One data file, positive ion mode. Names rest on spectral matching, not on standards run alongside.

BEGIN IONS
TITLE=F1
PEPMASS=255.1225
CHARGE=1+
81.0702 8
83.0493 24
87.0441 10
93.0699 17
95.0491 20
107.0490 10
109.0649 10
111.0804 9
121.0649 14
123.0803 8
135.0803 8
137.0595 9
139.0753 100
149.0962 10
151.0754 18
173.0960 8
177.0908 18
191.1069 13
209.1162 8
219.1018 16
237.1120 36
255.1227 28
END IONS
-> C13H19O5+; most likely C13H18O5 as [M+H]+. No structure assigned. Confidence 0.89. Observed at 4.7 min.
Fragment ions: 255.1227 = precursor | 237.1120 = C13H17O4+ (H2O lost) | 219.1018 = C13H15O3+ (2 H2O lost) | 191.1069 = C12H15O2+ (CH2O2 + H2O lost) | 177.0908 = C11H13O2+ (C2H6O3 lost) | 173.0960 = C12H13O+ (CH6O4 lost) | 151.0754 = C9H11O2+ | 149.0962 = C10H13O+ | 139.0753 = C8H11O2+ | 137.0595 = C8H9O2+ | 135.0803 = C9H11O+ | 123.0803 = C8H11O+ | 121.0649 = C8H9O+ | 111.0804 = C7H11O+ | 109.0649 = C7H9O+ | 107.0490 = C7H7O+ | 95.0491 = C6H7O+ | 93.0699 = C7H9+ | 87.0441 = C4H7O2+ | 83.0493 = C5H7O+ | 81.0702 = C6H9+

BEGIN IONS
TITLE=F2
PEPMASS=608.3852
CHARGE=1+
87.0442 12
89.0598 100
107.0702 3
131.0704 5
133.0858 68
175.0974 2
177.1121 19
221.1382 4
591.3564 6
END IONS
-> Level 3: C26H54O14 | [M+NH4]+ | HO-PEG13-OH or isomer | C(COCCOCCO)OCCOCCOCCOCCOCCOCCOCCOCCOCCOCCO. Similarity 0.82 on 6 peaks. Observed at 4.6 min.
Fragment ions: 221.1382 = C10H21O5+ | 177.1121 = C8H17O4+ | 133.0858 = C6H13O3+ | 89.0598 = C4H9O2+ | 87.0442 = C4H7O2+

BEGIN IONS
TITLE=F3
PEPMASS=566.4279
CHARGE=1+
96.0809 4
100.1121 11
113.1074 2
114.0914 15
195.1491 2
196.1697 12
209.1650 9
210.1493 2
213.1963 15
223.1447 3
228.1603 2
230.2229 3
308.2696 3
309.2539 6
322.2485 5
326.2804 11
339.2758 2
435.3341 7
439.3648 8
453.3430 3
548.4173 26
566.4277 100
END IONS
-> C30H56N5O5+; most likely C30H55N5O5 as [M+H]+. No structure assigned. Class: Lactams. Confidence 0.95. Observed at 5.0 min.
Fragment ions: 566.4277 = precursor | 548.4173 = C30H54N5O4+ (H2O lost) | 453.3430 = C24H45N4O4+ | 439.3648 = C24H47N4O3+ | 339.2758 = C18H35N4O2+ | 326.2804 = C18H36N3O2+ | 322.2485 = C18H32N3O2+ | 309.2539 = C18H33N2O2+ | 308.2696 = C18H34N3O+ | 230.2229 = C12H28N3O+ | 228.1603 = C12H22NO3+ | 223.1447 = C12H19N2O2+ | 213.1963 = C12H25N2O+ | 210.1493 = C12H20NO2+ | 209.1650 = C12H21N2O+ | 196.1697 = C12H22NO+ | 195.1491 = C11H19N2O+ | 114.0914 = C6H12NO+ | 113.1074 = C6H13N2+ | 100.1121 = C6H14N+ | 96.0809 = C6H10N+

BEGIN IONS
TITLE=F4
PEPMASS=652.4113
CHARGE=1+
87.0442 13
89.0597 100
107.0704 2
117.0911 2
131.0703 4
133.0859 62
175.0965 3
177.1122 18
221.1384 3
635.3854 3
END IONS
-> [M+NH4]+ of C28H58O15. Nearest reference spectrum HO-PEG14-OH, OCCOCCOCCOCCOCCOCCOCCOCCOCCOCCOCCOCCOCCOCCO; the fit is partial, so an isomer is as likely. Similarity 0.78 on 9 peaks. Observed at 4.8 min.
Fragment ions: 635.3854 = C28H59O15+ (NH3 lost) | 221.1384 = C10H21O5+ | 177.1122 = C8H17O4+ | 175.0965 = C8H15O4+ | 133.0859 = C6H13O3+ | 131.0703 = C6H11O3+ | 117.0911 = C6H13O2+ | 89.0597 = C4H9O2+ | 87.0442 = C4H7O2+

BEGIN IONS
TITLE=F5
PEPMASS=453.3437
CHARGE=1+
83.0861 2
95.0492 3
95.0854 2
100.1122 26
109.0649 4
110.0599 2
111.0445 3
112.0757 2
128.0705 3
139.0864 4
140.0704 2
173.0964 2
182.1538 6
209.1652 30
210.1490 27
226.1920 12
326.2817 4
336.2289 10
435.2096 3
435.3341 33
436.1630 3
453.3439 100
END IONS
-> Ion formula C24H45N4O4+; adduct and structure open. Confidence 1.00. Observed at 4.9 min.
Fragment ions: 453.3439 = precursor | 435.3341 = C24H43N4O3+ (H2O lost) | 336.2289 = C18H30N3O3+ | 226.1920 = C12H24N3O+ | 210.1490 = C12H20NO2+ | 209.1652 = C12H21N2O+ | 182.1538 = C11H20NO+ | 173.0964 = C12H13O+ | 140.0704 = C7H10NO2+ | 139.0864 = C7H11N2O+ | 128.0705 = C6H10NO2+ | 112.0757 = C6H10NO+ | 111.0445 = C6H7O2+ | 110.0599 = C6H8NO+ | 109.0649 = C7H9O+ | 100.1122 = C6H14N+ | 95.0854 = C7H11+ | 95.0492 = C6H7O+ | 83.0861 = C6H11+

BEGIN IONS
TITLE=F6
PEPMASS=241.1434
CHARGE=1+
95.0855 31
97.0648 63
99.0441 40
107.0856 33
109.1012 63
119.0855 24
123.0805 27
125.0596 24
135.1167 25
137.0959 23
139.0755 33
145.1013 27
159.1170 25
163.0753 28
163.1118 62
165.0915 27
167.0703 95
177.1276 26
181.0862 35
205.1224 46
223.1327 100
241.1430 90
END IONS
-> C13H21O4+; most likely C13H20O4 as [M+H]+. No structure assigned. Confidence 0.95. Observed at 4.9 min.
Fragment ions: 241.1430 = precursor | 223.1327 = C13H19O3+ (H2O lost) | 205.1224 = C13H17O2+ (2 H2O lost) | 181.0862 = C10H13O3+ (C3H8O lost) | 177.1276 = C12H17O+ (CH2O2 + H2O lost) | 167.0703 = C9H11O3+ (C4H10O lost) | 165.0915 = C10H13O2+ (C3H8O2 lost) | 163.1118 = C11H15O+ (C2H6O3 lost) | 163.0753 = C10H11O2+ (C3H10O2 lost) | 159.1170 = C12H15+ (CH6O4 lost) | 145.1013 = C11H13+ (C2H8O4 lost) | 139.0755 = C8H11O2+ | 137.0959 = C9H13O+ | 135.1167 = C10H15+ | 125.0596 = C7H9O2+ | 123.0805 = C8H11O+ | 119.0855 = C9H11+ | 109.1012 = C8H13+ | 107.0856 = C8H11+ | 99.0441 = C5H7O2+ | 97.0648 = C6H9O+ | 95.0855 = C7H11+

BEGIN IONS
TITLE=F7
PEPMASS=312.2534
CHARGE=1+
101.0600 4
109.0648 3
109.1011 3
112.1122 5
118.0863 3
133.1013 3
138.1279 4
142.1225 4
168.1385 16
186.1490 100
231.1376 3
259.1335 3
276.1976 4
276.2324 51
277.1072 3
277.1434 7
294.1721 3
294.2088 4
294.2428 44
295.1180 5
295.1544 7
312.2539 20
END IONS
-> C18H34NO3+; most likely C18H33NO3 as [M+H]+. No structure assigned. Confidence 0.85. Observed at 5.1 min.
Fragment ions: 312.2539 = precursor | 294.2428 = C18H32NO2+ (H2O lost) | 276.2324 = C18H30NO+ (2 H2O lost) | 186.1490 = C10H20NO2+ | 168.1385 = C10H18NO+ | 112.1122 = C7H14N+ | 101.0600 = C5H9O2+

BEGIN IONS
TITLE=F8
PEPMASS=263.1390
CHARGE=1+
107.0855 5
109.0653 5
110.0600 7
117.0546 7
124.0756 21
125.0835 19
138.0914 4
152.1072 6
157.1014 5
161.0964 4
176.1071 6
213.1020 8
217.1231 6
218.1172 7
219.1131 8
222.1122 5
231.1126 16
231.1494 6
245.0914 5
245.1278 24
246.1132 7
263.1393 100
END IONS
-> Best ion formula, uncertain: C14H19N2O3+. Confidence 0.76. Observed at 4.7 min.
Fragment ions: 263.1393 = precursor | 246.1132 = C14H16NO3+ (NH3 lost) | 245.1278 = C14H17N2O2+ (H2O lost) | 231.1126 = C13H15N2O2+ (CH4O lost) | 222.1122 = C12H16NO3+ (C2H3N lost) | 219.1131 = C12H15N2O2+ (C2H4O lost) | 218.1172 = C13H16NO2+ (CH3NO lost) | 213.1020 = C13H13N2O+ (CH6O2 lost) | 176.1071 = C11H14NO+ (C3H5NO2 lost) | 161.0964 = C11H13O+ | 157.1014 = C12H13+ | 152.1072 = C9H14NO+ | 138.0914 = C8H12NO+ | 124.0756 = C7H10NO+ | 117.0546 = C5H9O3+ | 110.0600 = C6H8NO+ | 109.0653 = C7H9O+ | 107.0855 = C8H11+

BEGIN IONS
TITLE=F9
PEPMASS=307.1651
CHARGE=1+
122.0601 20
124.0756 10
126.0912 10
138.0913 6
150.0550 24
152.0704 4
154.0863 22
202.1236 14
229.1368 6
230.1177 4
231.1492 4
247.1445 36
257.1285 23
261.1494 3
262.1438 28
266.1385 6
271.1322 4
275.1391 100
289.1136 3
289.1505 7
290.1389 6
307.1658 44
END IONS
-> Ion formula C16H23N2O4+; adduct and structure open. Confidence 0.98. Observed at 4.7 min.
Fragment ions: 307.1658 = precursor | 290.1389 = C16H20NO4+ (NH3 lost) | 275.1391 = C15H19N2O3+ (CH4O lost) | 266.1385 = C14H20NO4+ (C2H3N lost) | 262.1438 = C15H20NO3+ (CH3NO lost) | 257.1285 = C15H17N2O2+ (CH6O2 lost) | 247.1445 = C14H19N2O2+ (C2H4O2 lost) | 230.1177 = C14H16NO2+ (C2H7NO2 lost) | 202.1236 = C13H16NO+ | 154.0863 = C8H12NO2+ | 152.0704 = C8H10NO2+ | 150.0550 = C8H8NO2+ | 138.0913 = C8H12NO+ | 126.0912 = C7H12NO+ | 124.0756 = C7H10NO+ | 122.0601 = C7H8NO+

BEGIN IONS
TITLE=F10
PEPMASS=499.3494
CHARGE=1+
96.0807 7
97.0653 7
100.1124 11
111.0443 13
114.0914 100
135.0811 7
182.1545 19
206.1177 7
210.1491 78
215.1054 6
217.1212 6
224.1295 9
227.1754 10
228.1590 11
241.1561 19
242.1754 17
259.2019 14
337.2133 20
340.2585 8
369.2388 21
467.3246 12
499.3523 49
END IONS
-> C25H47N4O6+; most likely C25H46N4O6 as [M+H]+. No structure assigned. Confidence 0.97. Observed at 5.2 min.
Fragment ions: 499.3523 = precursor | 369.2388 = C19H33N2O5+ | 259.2019 = C13H27N2O3+ | 242.1754 = C13H24NO3+ | 228.1590 = C12H22NO3+ | 227.1754 = C12H23N2O2+ | 210.1491 = C12H20NO2+ | 206.1177 = C12H16NO2+ | 182.1545 = C11H20NO+ | 135.0811 = C9H11O+ | 114.0914 = C6H12NO+ | 111.0443 = C6H7O2+ | 100.1124 = C6H14N+ | 97.0653 = C6H9O+ | 96.0807 = C6H10N+

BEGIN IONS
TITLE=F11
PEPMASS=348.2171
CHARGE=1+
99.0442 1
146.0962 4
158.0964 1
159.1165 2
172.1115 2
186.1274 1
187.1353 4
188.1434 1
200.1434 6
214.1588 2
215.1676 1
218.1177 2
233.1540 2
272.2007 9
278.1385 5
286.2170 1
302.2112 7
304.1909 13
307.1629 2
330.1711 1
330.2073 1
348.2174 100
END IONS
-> Ion formula C20H30NO4+; adduct and structure open. Confidence 0.99. Observed at 4.8 min.
Fragment ions: 348.2174 = precursor | 330.2073 = C20H28NO3+ (H2O lost) | 304.1909 = C18H26NO3+ (C2H4O lost) | 302.2112 = C19H28NO2+ (CH2O2 lost) | 286.2170 = C19H28NO+ (CH2O3 lost) | 278.1385 = C15H20NO4+ (C5H10 lost) | 272.2007 = C18H26NO+ (C2H4O3 lost) | 233.1540 = C15H21O2+ | 218.1177 = C13H16NO2+ | 214.1588 = C15H20N+ | 200.1434 = C14H18N+ | 188.1434 = C13H18N+ | 187.1353 = C13H17N+• | 186.1274 = C13H16N+ | 172.1115 = C12H14N+ | 159.1165 = C12H15+ | 158.0964 = C11H12N+ | 146.0962 = C10H12N+ | 99.0442 = C5H7O2+

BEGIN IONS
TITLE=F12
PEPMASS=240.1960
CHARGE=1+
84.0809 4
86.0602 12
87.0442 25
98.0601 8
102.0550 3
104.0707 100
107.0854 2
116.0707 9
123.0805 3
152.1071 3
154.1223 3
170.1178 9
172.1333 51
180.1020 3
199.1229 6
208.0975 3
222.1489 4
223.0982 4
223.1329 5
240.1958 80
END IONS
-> C14H26NO2+; most likely C14H25NO2 as [M+H]+. No structure assigned. Confidence 0.91. Observed at 5.0 min.
Possible structures for C14H25NO2 [M+H]+ (probability): CC(C)=CCN(CC=C(C)C)CCCC(=O)O (in silico), p=0.11 | other, p=0.89
Fragment ions: 240.1958 = precursor | 172.1333 = C9H18NO2+ (C5H8 lost) | 170.1178 = C9H16NO2+ (C5H10 lost) | 116.0707 = C5H10NO2+ | 104.0707 = C4H10NO2+ | 98.0601 = C5H8NO+ | 87.0442 = C4H7O2+ | 86.0602 = C4H8NO+

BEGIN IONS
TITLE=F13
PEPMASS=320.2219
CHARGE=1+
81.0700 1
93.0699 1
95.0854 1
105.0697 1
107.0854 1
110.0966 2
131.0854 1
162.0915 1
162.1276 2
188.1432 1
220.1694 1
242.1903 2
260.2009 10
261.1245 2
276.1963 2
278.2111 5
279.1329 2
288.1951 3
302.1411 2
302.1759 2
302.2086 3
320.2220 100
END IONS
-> Ion formula C19H30NO3+; adduct and structure open. Confidence 0.98. Observed at 4.7 min.
Fragment ions: 320.2220 = precursor | 288.1951 = C18H26NO2+ (CH4O lost) | 278.2111 = C17H28NO2+ (C2H2O lost) | 276.1963 = C17H26NO2+ (C2H4O lost) | 260.2009 = C17H26NO+ (C2H4O2 lost) | 242.1903 = C17H24N+ (C2H6O3 lost) | 220.1694 = C14H22NO+ | 188.1432 = C13H18N+ | 162.1276 = C11H16N+ | 162.0915 = C10H12NO+ | 131.0854 = C10H11+ | 110.0966 = C7H12N+ | 107.0854 = C8H11+ | 105.0697 = C8H9+ | 95.0854 = C7H11+ | 93.0699 = C7H9+ | 81.0700 = C6H9+

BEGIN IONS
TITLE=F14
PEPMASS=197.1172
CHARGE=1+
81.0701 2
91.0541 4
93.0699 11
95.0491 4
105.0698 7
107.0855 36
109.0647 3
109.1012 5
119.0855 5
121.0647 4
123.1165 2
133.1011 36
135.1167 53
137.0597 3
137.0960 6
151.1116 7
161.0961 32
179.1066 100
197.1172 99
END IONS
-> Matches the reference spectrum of Loliolide. Formula C11H16O3, ion [M+H]+, structure CC1(C)CC(O)CC2(C)OC(=O)C=C12. Observed at 4.9 min.
Fragment ions: 197.1172 = precursor | 179.1066 = C11H15O2+ (H2O lost) | 161.0961 = C11H13O+ (2 H2O lost) | 151.1116 = C10H15O+ (CH2O2 lost) | 137.0960 = C9H13O+ (C2H4O2 lost) | 137.0597 = C8H9O2+ (C3H8O lost) | 135.1167 = C10H15+ (CH2O3 lost) | 133.1011 = C10H13+ (CH2O2 + H2O lost) | 123.1165 = C9H15+ (C2H2O3 lost) | 121.0647 = C8H9O+ (C3H8O2 lost) | 119.0855 = C9H11+ (C2H6O3 lost) | 109.1012 = C8H13+ (C3H4O3 lost) | 109.0647 = C7H9O+ (C4H8O2 lost) | 107.0855 = C8H11+ (C3H6O3 lost) | 105.0698 = C8H9+ (C3H8O3 lost) | 95.0491 = C6H7O+ | 93.0699 = C7H9+ | 91.0541 = C7H7+ | 81.0701 = C6H9+

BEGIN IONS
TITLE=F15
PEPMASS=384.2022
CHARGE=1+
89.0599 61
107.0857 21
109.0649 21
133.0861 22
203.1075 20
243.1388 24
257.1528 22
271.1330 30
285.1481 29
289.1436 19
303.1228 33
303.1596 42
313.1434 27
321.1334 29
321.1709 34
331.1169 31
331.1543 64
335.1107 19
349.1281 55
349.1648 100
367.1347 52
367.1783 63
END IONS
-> C19H30NO7+; most likely C19H26O7 as [M+NH4]+. No structure assigned. Confidence 0.94. Observed at 5.1 min.
Fragment ions: 349.1648 = C19H25O6+ (H2O + NH3 lost) | 331.1543 = C19H23O5+ (2 H2O + NH3 lost) | 321.1334 = C17H21O6+ (C2H9NO lost) | 313.1434 = C19H21O4+ (H9NO3 lost) | 303.1596 = C18H23O4+ (CH7NO3 lost) | 303.1228 = C17H19O5+ (C2H11NO2 lost) | 289.1436 = C17H21O4+ (C2H9NO3 lost) | 285.1481 = C18H21O3+ (CH9NO4 lost) | 271.1330 = C17H19O3+ | 257.1528 = C17H21O2+ | 243.1388 = C16H19O2+ | 203.1075 = C13H15O2+ | 133.0861 = C6H13O3+ | 109.0649 = C7H9O+ | 107.0857 = C8H11+ | 89.0599 = C4H9O2+

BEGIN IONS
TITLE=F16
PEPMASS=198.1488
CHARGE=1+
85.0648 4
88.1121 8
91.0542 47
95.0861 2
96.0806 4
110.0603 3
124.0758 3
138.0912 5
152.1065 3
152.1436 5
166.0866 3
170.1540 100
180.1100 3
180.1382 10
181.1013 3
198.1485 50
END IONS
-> Ion formula C11H20NO2+; adduct and structure open. Confidence 1.00. Observed at 4.8 min.
Fragment ions: 198.1485 = precursor | 180.1382 = C11H18NO+ (H2O lost) | 170.1540 = C10H20NO+ (CO lost) | 152.1436 = C10H18N+ (CH2O2 lost) | 138.0912 = C8H12NO+ (C3H8O lost) | 96.0806 = C6H10N+ | 91.0542 = C7H7+ | 88.1121 = C5H14N+ | 85.0648 = C5H9O+

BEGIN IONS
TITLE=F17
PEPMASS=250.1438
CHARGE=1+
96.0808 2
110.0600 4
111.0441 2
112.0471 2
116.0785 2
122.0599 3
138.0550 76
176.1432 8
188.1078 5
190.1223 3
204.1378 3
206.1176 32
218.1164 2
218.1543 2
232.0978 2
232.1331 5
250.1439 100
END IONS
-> Ion formula C14H20NO3+; adduct and structure open. Confidence 0.99. Observed at 4.8 min.
Fragment ions: 250.1439 = precursor | 232.1331 = C14H18NO2+ (H2O lost) | 206.1176 = C12H16NO2+ (C2H4O lost) | 204.1378 = C13H18NO+ (CH2O2 lost) | 188.1078 = C12H14NO+ (C2H6O2 lost) | 176.1432 = C12H18N+ (C2H2O3 lost) | 138.0550 = C7H8NO2+ | 110.0600 = C6H8NO+

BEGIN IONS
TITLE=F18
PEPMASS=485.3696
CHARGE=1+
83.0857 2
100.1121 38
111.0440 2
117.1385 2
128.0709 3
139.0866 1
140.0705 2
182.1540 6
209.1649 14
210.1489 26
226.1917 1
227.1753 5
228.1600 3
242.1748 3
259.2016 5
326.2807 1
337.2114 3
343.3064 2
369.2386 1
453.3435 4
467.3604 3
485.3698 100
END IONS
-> C25H49N4O5+; most likely C25H48N4O5 as [M+H]+. No structure assigned. Class: Carboxylic acids and derivatives. Confidence 0.99. Observed at 4.7 min.
Fragment ions: 485.3698 = precursor | 467.3604 = C25H47N4O4+ (H2O lost) | 453.3435 = C24H45N4O4+ (CH4O lost) | 343.3064 = C18H39N4O2+ | 259.2016 = C13H27N2O3+ | 242.1748 = C13H24NO3+ | 228.1600 = C12H22NO3+ | 227.1753 = C12H23N2O2+ | 210.1489 = C12H20NO2+ | 209.1649 = C12H21N2O+ | 182.1540 = C11H20NO+ | 140.0705 = C7H10NO2+ | 128.0709 = C6H10NO2+ | 117.1385 = C6H17N2+ | 111.0440 = C6H7O2+ | 100.1121 = C6H14N+ | 83.0857 = C6H11+

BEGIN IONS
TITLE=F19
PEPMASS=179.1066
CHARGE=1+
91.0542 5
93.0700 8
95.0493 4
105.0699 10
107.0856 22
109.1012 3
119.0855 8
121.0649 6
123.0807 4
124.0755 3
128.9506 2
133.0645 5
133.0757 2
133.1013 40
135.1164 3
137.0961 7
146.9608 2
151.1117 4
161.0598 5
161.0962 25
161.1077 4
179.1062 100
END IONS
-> Ion formula C11H15O2+; adduct and structure open. Confidence 1.00. Observed at 5.0 min.
Fragment ions: 179.1062 = precursor | 161.0962 = C11H13O+ (H2O lost) | 151.1117 = C10H15O+ (CO lost) | 137.0961 = C9H13O+ (C2H2O lost) | 135.1164 = C10H15+ (CO2 lost) | 133.1013 = C10H13+ (CH2O2 lost) | 133.0645 = C9H9O+ (C2H6O lost) | 123.0807 = C8H11O+ (C3H4O lost) | 121.0649 = C8H9O+ (C3H6O lost) | 119.0855 = C9H11+ (C2H4O2 lost) | 109.1012 = C8H13+ (C3H2O2 lost) | 107.0856 = C8H11+ (C3H4O2 lost) | 105.0699 = C8H9+ (C3H6O2 lost) | 95.0493 = C6H7O+ (C5H8O lost) | 93.0700 = C7H9+ (C4H6O2 lost) | 91.0542 = C7H7+ (C4H8O2 lost)

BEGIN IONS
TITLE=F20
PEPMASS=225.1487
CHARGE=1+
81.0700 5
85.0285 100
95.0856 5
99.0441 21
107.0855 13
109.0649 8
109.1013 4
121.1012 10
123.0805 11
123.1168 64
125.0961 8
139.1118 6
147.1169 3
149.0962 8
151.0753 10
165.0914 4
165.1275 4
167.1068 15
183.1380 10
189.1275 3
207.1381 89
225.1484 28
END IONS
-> C13H21O3+; most likely C13H20O3 as [M+H]+. No structure assigned. Confidence 0.96. Observed at 5.2 min.
Fragment ions: 225.1484 = precursor | 207.1381 = C13H19O2+ (H2O lost) | 183.1380 = C11H19O2+ (C2H2O lost) | 167.1068 = C10H15O2+ (C3H6O lost) | 165.1275 = C11H17O+ (C2H4O2 lost) | 151.0753 = C9H11O2+ (C4H10O lost) | 149.0962 = C10H13O+ (C3H8O2 lost) | 139.1118 = C9H15O+ (C4H6O2 lost) | 125.0961 = C8H13O+ | 123.1168 = C9H15+ | 123.0805 = C8H11O+ | 109.1013 = C8H13+ | 109.0649 = C7H9O+ | 107.0855 = C8H11+ | 99.0441 = C5H7O2+ | 95.0856 = C7H11+ | 85.0285 = C4H5O2+ | 81.0700 = C6H9+

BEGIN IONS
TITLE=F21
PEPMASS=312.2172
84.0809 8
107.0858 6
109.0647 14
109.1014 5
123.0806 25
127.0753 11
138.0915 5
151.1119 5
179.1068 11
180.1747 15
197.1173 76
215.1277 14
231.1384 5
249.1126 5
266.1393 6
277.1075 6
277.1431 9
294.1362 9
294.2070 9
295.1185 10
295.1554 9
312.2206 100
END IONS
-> Unassigned. Observed at 5.0 min.

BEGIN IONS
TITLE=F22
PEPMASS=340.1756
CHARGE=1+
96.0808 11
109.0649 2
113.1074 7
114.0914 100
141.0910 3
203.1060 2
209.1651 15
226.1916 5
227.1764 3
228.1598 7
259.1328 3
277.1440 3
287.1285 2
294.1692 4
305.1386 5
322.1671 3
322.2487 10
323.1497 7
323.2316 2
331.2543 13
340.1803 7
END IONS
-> Ion formula C17H26NO6+; adduct and structure open. Confidence 0.91. Observed at 5.2 min.
Fragment ions: 323.1497 = C17H23O6+ (NH3 lost) | 305.1386 = C17H21O5+ (H2O + NH3 lost) | 228.1598 = C12H22NO3+ | 114.0914 = C6H12NO+ | 96.0808 = C6H10N+

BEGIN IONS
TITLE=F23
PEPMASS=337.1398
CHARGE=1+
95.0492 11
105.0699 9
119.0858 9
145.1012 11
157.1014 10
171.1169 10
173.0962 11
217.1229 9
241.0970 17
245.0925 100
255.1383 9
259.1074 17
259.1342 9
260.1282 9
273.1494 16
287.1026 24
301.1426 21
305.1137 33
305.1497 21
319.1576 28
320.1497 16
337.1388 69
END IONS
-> Ion formula C16H21N2O6+; adduct and structure open. Confidence 0.94. Observed at 5.0 min.
Fragment ions: 337.1388 = precursor | 305.1137 = C15H17N2O5+ (CH4O lost) | 287.1026 = C15H15N2O4+ (CH6O2 lost) | 260.1282 = C15H18NO3+ (CH3NO3 lost) | 259.1074 = C14H15N2O3+ (C2H6O3 lost) | 245.0925 = C13H13N2O3+ (C3H8O3 lost) | 241.0970 = C14H13N2O2+ (C2H8O4 lost) | 217.1229 = C14H17O2+ | 173.0962 = C12H13O+ | 171.1169 = C13H15+ | 157.1014 = C12H13+ | 145.1012 = C11H13+ | 119.0858 = C9H11+ | 105.0699 = C8H9+ | 95.0492 = C6H7O+

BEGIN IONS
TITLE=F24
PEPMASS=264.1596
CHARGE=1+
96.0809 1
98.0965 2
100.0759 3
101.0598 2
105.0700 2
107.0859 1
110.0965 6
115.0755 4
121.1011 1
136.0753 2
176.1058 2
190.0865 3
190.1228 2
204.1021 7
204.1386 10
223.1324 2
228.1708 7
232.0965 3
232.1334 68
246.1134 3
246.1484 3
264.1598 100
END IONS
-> Ion formula C15H22NO3+; adduct and structure open. Confidence 0.98. Observed at 5.0 min.
Fragment ions: 264.1598 = precursor | 246.1484 = C15H20NO2+ (H2O lost) | 232.1334 = C14H18NO2+ (CH4O lost) | 204.1386 = C13H18NO+ (C2H4O2 lost) | 204.1021 = C12H14NO2+ (C3H8O lost) | 115.0755 = C6H11O2+ | 110.0965 = C7H12N+

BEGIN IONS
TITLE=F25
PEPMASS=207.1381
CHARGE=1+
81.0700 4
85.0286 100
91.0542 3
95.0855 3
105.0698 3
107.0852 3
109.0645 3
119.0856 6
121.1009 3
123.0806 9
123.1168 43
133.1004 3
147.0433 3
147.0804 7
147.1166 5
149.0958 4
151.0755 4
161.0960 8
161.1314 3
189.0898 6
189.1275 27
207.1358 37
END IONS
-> Ion formula C13H19O2+; adduct and structure open. Confidence 1.00. Observed at 5.2 min.
Fragment ions: 207.1358 = precursor | 189.1275 = C13H17O+ (H2O lost) | 161.0960 = C11H13O+ (C2H6O lost) | 151.0755 = C9H11O2+ (C4H8 lost) | 149.0958 = C10H13O+ (C3H6O lost) | 147.1166 = C11H15+ (C2H4O2 lost) | 147.0804 = C10H11O+ (C3H8O lost) | 123.1168 = C9H15+ (C4H4O2 lost) | 123.0806 = C8H11O+ (C5H8O lost) | 119.0856 = C9H11+ (C4H8O2 lost) | 85.0286 = C4H5O2+ | 81.0700 = C6H9+

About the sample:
Source given for the study: environmental samples
Instrument: Q Exactive
Study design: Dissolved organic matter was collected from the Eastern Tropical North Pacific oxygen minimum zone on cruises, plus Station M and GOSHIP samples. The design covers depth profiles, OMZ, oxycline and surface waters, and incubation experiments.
Extract: solid phase extraction (PPL), methanol
Material: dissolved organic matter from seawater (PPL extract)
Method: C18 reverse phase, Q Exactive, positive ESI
Title: Lab ETNP 2017 and 2018
Tags: DOM, marine metabolomes
